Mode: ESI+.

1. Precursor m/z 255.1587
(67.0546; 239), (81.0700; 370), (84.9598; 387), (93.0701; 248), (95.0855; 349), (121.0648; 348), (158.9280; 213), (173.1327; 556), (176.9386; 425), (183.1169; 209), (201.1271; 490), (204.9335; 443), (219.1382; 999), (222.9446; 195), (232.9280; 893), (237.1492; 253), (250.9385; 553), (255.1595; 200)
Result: The ion is C14H23O4+. (p = 0.94). Eluted at 4.2 min.
Peaks:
  m/z 255.1595 C14H23O4+ precursor
  m/z 237.1492 C14H21O3+ (H2O lost)
  m/z 219.1382 C14H19O2+ (2 H2O lost)
  m/z 201.1271 C14H17O+ (3 H2O lost)
  m/z 183.1169 C14H15+ (H8O4 lost)
  m/z 173.1327 C13H17+ (CH6O4 lost)
  m/z 121.0648 C8H9O+ (C6H14O3 lost)
  m/z 95.0855 C7H11+ (C7H12O4 lost)
  m/z 93.0701 C7H9+ (C7H14O4 lost)
  m/z 81.0700 C6H9+ (C8H14O4 lost)
  m/z 67.0546 C5H7+ (C9H16O4 lost)

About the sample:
Organism or sample type: Homo sapiens
Mass spectrometer: Q Exactive
Preparation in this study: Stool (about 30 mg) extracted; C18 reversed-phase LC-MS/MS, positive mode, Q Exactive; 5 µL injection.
Material: feces
Clinical group: inflammatory bowel disease
Method: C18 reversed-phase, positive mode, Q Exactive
Data set: SEED - Hyperbaric
Keywords: stool
MassIVE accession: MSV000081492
